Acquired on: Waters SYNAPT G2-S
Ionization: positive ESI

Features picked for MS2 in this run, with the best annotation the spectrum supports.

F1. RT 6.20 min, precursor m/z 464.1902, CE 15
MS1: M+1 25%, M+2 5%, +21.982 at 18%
- [115.0557,6%] "C9H7+"
- [132.0910,4%]
- [137.0609,18%] "C8H9O2+"
- [144.0884,4%]
- [145.1015,8%] "C11H13+"
- [161.0601,4%] "C10H9O2+"
- [171.0444,10%] "C11H7O2+"
- [175.0762,4%] "C11H11O2+"
- [188.0449,5%]
- [203.0704,84%] "C12H11O3+"
- [204.0775,7%]
- [205.1171,4%]
- [216.0630,4%]
- [268.0379,4%]
- [287.1217,4%]
- [288.1600,100%] "C17H22NO3+"
- [289.1034,8%]
- [289.1640,12%]
- [290.1696,12%]
- [291.1192,12%]
- [291.1618,5%]
- [294.0587,4%] "C13H12NO7+"
-> Likely formula C23H29NO9 ([M+H]+, ion C23H30NO9+). Likely class: Organooxygen compounds. (p = 0.91).
Candidates for C23H29NO9 [M+H]+, with the chance of each: 0.21 COc1cc(C=CC=CC(=O)N2CCCCC2)ccc1OC1OC(C(=O)O)C(O)C(O)C1O (in silico); 0.03 COc1ccc(C=CC=CC(=O)N2CCCCC2)cc1OC1OC(C(=O)O)C(O)C(O)C1O (in silico); 0.76 none of these

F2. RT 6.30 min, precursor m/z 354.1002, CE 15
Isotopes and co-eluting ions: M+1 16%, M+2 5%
- [105.0699,8%] "C8H9+"
- [115.0543,34%] "C9H7+"
- [116.0604,4%]
- [119.0490,6%] "C8H7O+"
- [123.0445,14%] "C7H7O2+"
- [133.0645,10%] "C9H9O+"
- [136.0753,4%]
- [143.0493,13%] "C10H7O+"
- [147.0439,19%] "C9H7O2+"
- [151.0986,4%]
- [152.1064,7%] "C9H14NO+"
- [160.0504,5%]
- [161.0601,21%] "C10H9O2+"
- [162.0652,5%]
- [171.0434,15%] "C11H7O2+"
- [189.0545,100%] "C11H9O3+"
- [190.0595,11%]
- [272.1266,5%] "C16H18NO3+ (H2O3S lost)"
- [274.1438,81%] "C16H20NO3+ (SO3 lost)"
- [275.1457,10%]
- [342.0396,4%]
- [354.1007,7%] "C16H20NO6S+ (precursor)"
-> Likely formula C16H19NO6S ([M+H]+, ion C16H20NO6S+). (p = 0.98).
Candidates for C16H19NO6S [M+H]+, with the chance of each: 0.08 O=C(C=CC=Cc1ccc(O)c(OS(=O)(=O)O)c1)N1CCCCC1 (in silico); 0.07 O=C(C=CC=Cc1ccc(OS(=O)(=O)O)c(O)c1)N1CCCCC1 (in silico); 0.85 none of these

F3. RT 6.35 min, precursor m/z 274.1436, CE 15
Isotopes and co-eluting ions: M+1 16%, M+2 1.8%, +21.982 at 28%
- [103.0542,7%] "C8H7+"
- [105.0698,13%] "C8H9+"
- [115.0543,70%] "C9H7+"
- [116.0573,10%]
- [117.0708,3%]
- [119.0502,6%] "C8H7O+"
- [123.0450,34%] "C7H7O2+"
- [131.0857,5%] "C10H11+"
- [133.0654,19%] "C9H9O+"
- [143.0497,30%] "C10H7O+"
- [144.0545,8%]
- [147.0445,29%] "C9H7O2+"
- [151.0995,10%]
- [152.1072,16%] "C9H14NO+"
- [161.0593,14%] "C10H9O2+"
- [162.0651,6%]
- [171.0445,29%] "C11H7O2+"
- [172.0477,5%]
- [189.0549,100%] "C11H9O3+ (C5H11N lost)"
- [190.0553,6%]
- [190.0592,17%]
- [274.1443,17%] "C16H20NO3+ (precursor)"
-> Ion formula C16H20NO3+; adduct and structure open. (p = 1.00)

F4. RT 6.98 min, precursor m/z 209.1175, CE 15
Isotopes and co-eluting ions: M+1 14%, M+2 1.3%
- [107.0485,8%] "C7H7O+"
- [107.0519,8%]
- [109.1028,3%]
- [121.0288,24%] "C7H5O2+ (C5H12O lost)"
- [121.0659,4%] "C8H9O+ (C4H8O2 lost)"
- [135.0445,100%] "C8H7O2+ (C4H10O lost)"
- [136.0471,14%]
- [137.0619,4%]
- [139.0390,41%] "C7H7O3+ (C5H10 lost)"
- [140.0435,3%]
- [153.0547,67%] "C8H9O3+ (C4H8 lost)"
- [154.0572,4%]
- [205.0590,4%]
- [209.1174,16%] "C12H17O3+ (precursor)"
-> Ion formula C12H17O3+; adduct and structure open. (p = 1.00)

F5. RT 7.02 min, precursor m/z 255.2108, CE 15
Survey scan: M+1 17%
- [105.0691,38%] "C8H9+"
- [115.0545,35%] "C9H7+"
- [117.0696,56%] "C9H9+"
- [119.0848,24%] "C9H11+"
- [128.0614,63%]
- [129.0702,60%] "C10H9+"
- [130.0777,28%]
- [131.0853,65%] "C10H11+"
- [133.1011,26%] "C10H13+"
- [141.0696,16%] "C11H9+"
- [142.0771,28%]
- [143.0863,67%] "C11H11+"
- [145.1016,78%] "C11H13+"
- [147.1165,43%] "C11H15+"
- [157.1012,45%] "C12H13+ (C7H14 lost)"
- [159.1179,36%] "C12H15+ (C7H12 lost)"
- [171.1157,17%] "C13H15+ (C6H12 lost)"
- [173.1325,69%] "C13H17+ (C6H10 lost)"
- [185.1332,24%] "C14H17+ (C5H10 lost)"
- [199.1487,54%] "C15H19+ (C4H8 lost)"
- [200.1525,22%]
- [255.2105,100%] "C19H27+ (precursor)"
-> Ion formula C19H27+; adduct and structure open. (p = 0.98)

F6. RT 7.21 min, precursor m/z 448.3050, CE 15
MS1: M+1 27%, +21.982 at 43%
- [105.0710,9%] "C8H9+"
- [119.0863,9%] "C9H11+"
- [131.0864,10%] "C10H11+"
- [143.0860,10%] "C11H11+"
- [145.1011,53%] "C11H13+"
- [147.1164,12%] "C11H15+"
- [149.1323,15%] "C11H17+"
- [159.1172,13%] "C12H15+"
- [171.1175,11%] "C13H15+"
- [185.1331,8%] "C14H17+"
- [199.1481,19%] "C15H19+"
- [201.1633,12%] "C15H21+"
- [213.1643,8%] "C16H21+"
- [241.1965,9%] "C18H25+"
- [309.2574,100%] "C23H33+"
- [310.2612,31%]
- [319.2407,10%] "C24H31+"
- [337.2522,23%] "C24H33O+"
- [355.2622,42%] "C24H35O2+ (C2H7NO3 lost)"
- [356.2660,18%]
- [430.2934,10%] "C26H40NO4+ (H2O lost)"
- [448.3077,8%] "C26H42NO5+ (precursor)"
-> Likely formula C26H41NO5 ([M+H]+, ion C26H42NO5+). Likely class: Steroids and steroid derivatives. (p = 0.94).
Candidates for C26H41NO5 [M+H]+, with the chance of each: 0.12 CC(CCC(=O)NCC(=O)O)C1CCC2C3CCC4CC(O)CCC4(C)C3CC(=O)C12C (in silico); 0.88 none of these
